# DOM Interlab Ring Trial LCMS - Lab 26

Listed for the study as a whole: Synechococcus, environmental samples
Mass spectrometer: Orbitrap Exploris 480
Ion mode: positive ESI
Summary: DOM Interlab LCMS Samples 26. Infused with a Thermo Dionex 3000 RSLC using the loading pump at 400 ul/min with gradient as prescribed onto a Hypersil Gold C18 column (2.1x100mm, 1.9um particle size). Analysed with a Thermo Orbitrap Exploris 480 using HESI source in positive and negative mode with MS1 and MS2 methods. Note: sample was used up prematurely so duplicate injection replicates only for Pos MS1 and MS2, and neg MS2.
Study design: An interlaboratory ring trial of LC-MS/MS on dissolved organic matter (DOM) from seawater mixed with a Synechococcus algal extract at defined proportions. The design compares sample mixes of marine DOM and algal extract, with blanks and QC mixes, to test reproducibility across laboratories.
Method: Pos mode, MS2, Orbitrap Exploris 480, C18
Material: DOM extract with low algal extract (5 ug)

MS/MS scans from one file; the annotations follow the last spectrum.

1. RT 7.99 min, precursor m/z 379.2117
202.078|999
203.083|125
259.133|132 "C16H19O3+"
287.128|146
301.143|130 "C18H21O4+ loss of C3H10O2"
319.152|154
347.149|138
361.164|129
361.199|161
379.210|678 "C21H31O6+ precursor"
2. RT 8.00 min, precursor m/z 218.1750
57.033|97 "C3H5O+"
67.054|65 "C5H7+"
81.070|167 "C6H9+"
123.117|999 "C9H15+ loss of C2H9NO3"
151.112|168 "C10H15O+ loss of CH9NO2"
169.122|232 "C10H17O2+ loss of CH7NO"
187.133|767 "C10H19O3+ loss of CH5N"
201.148|321 "C11H21O3+ loss of NH3"
202.078|349
203.085|59
3. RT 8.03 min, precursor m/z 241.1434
73.040|389
139.112|608 "C9H15O+"
145.101|174 "C11H13+ loss of C2H8O4"
163.112|461 "C11H15O+ loss of C2H6O3"
167.107|418 "C10H15O2+ loss of C3H6O2"
181.122|234 "C11H17O2+ loss of C2H4O2"
191.107|520 "C12H15O2+ loss of CH6O2"
202.078|280
209.117|949 "C12H17O3+ loss of CH4O"
227.128|999 "C12H19O4+ loss of CH2"
4. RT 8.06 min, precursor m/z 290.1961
139.112|95 "C9H15O+"
163.112|173 "C11H15O+"
167.107|119
191.107|167 "C12H15O2+ loss of C2H13NO3"
195.138|140 "C12H19O2+ loss of C2H9NO3"
202.078|162
209.117|586 "C12H17O3+ loss of C2H11NO2"
227.128|999 "C12H19O4+ loss of C2H9NO"
241.144|683 "C13H21O4+ loss of CH7NO"
273.170|58 "C14H25O5+ loss of NH3"
5. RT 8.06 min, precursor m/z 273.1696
139.112|216 "C9H15O+"
145.101|115 "C11H13+"
163.112|370 "C11H15O+"
167.107|221 "C10H15O2+"
191.107|283 "C12H15O2+ loss of C2H10O3"
195.138|125 "C12H19O2+ loss of C2H6O3"
202.078|203
209.117|611 "C12H17O3+ loss of C2H8O2"
227.128|999 "C12H19O4+ loss of C2H6O"
241.143|189 "C13H21O4+ loss of CH4O"

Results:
1 (379.2117): Ion formula C21H31O6+; adduct and structure open. Confidence 0.91.
2 (218.1750): Likely formula C11H20O3 ([M+NH4]+, ion C11H24NO3+). Likely class: Fatty Acyls. Confidence 0.97.
3 (241.1434): Ion formula C13H21O4+; adduct and structure open. Confidence 1.00.
4 (290.1961): Likely formula C14H24O5 ([M+NH4]+, ion C14H28NO5+). Confidence 0.99.
5 (273.1696): Likely formula C14H24O5 ([M+H]+, ion C14H25O5+).
